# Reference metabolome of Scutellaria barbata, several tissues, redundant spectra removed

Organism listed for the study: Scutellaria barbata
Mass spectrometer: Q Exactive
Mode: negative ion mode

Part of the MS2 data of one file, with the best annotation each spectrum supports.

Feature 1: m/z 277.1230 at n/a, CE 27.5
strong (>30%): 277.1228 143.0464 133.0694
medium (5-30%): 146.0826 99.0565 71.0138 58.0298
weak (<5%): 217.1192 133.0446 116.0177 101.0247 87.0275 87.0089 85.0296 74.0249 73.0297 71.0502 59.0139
The ion is C11H21N2O4S-.
Fragment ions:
- m/z 277.1228 precursor
- m/z 146.0826 C6H12NO3- (loss of C5H9NOS)
- m/z 143.0464 C5H7N2O3- (loss of C6H14OS)
- m/z 133.0694 C6H13OS- (loss of C5H8N2O3)
- m/z 133.0446 C4H9N2OS- (loss of C7H12O3)
- m/z 99.0565 C4H7N2O- (loss of C7H14O3S)
- m/z 71.0138 C3H3O2-
- m/z 59.0139 C2H3O2-
- m/z 58.0298 C2H4NO-

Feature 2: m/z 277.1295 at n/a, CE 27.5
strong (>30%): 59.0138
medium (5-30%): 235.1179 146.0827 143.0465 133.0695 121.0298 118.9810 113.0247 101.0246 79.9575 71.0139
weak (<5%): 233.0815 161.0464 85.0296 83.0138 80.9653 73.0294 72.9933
C12H21O7-; most likely C12H22O7 as [M-H]-. No structure assigned.
Fragment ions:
- m/z 121.0298 C7H5O2- (loss of C5H16O5)
- m/z 113.0247 C5H5O3- (loss of C7H16O4)
- m/z 101.0246 C4H5O3- (loss of C8H16O4)
- m/z 83.0138 C4H3O2- (loss of C8H18O5)
- m/z 71.0139 C3H3O2-
- m/z 59.0138 C2H3O2-

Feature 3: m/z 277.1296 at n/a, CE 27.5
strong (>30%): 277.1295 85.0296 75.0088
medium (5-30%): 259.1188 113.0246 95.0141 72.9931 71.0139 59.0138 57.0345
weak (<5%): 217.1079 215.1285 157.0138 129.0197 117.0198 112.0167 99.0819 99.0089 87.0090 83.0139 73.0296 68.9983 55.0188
C12H21O7-; most likely C12H22O7 as [M-H]-. No structure assigned.
Fragment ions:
- m/z 277.1295 precursor
- m/z 259.1188 C12H19O6- (loss of H2O)
- m/z 113.0246 C5H5O3- (loss of C7H16O4)
- m/z 95.0141 C5H3O2- (loss of C7H18O5)
- m/z 87.0090 C3H3O3- (loss of C9H18O4)
- m/z 85.0296 C4H5O2- (loss of C8H16O5)
- m/z 83.0139 C4H3O2- (loss of C8H18O5)
- m/z 75.0088 C2H3O3-
- m/z 72.9931 C2HO3-
- m/z 71.0139 C3H3O2-
- m/z 59.0138 C2H3O2-
- m/z 57.0345 C3H5O-
- m/z 55.0188 C3H3O-

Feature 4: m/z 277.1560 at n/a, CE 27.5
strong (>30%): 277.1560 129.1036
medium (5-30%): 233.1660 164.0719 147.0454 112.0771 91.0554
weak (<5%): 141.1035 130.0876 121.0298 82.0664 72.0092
The ion is C15H21N2O3-.
Fragment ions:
- m/z 277.1560 precursor
- m/z 233.1660 C14H21N2O- (loss of CO2)
- m/z 164.0719 C9H10NO2- (loss of C6H11NO)
- m/z 147.0454 C9H7O2- (loss of C6H14N2O)
- m/z 130.0876 C6H12NO2- (loss of C9H9NO)
- m/z 129.1036 C6H13N2O- (loss of C9H8O2)
- m/z 112.0771 C6H10NO- (loss of C9H11NO2)
- m/z 91.0554 C7H7- (loss of C8H14N2O3)
- m/z 82.0664 C5H8N- (loss of C10H13NO3)

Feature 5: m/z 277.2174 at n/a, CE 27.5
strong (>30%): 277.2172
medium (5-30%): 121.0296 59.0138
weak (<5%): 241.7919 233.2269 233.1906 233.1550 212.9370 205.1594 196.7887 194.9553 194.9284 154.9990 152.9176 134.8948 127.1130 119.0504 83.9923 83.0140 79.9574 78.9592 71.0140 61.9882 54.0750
The ion is C18H29O2-.
Fragment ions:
- m/z 277.2172 precursor
- m/z 233.2269 C17H29- (loss of CO2)
- m/z 233.1906 C16H25O- (loss of C2H4O)
- m/z 233.1550 C15H21O2- (loss of C3H8)
- m/z 205.1594 C14H21O- (loss of C4H8O)
- m/z 127.1130 C8H15O- (loss of C10H14O)
- m/z 121.0296 C7H5O2- (loss of C11H24)
- m/z 119.0504 C8H7O- (loss of C10H22O)
- m/z 83.0140 C4H3O2- (loss of C14H26)
- m/z 71.0140 C3H3O2-
- m/z 59.0138 C2H3O2-
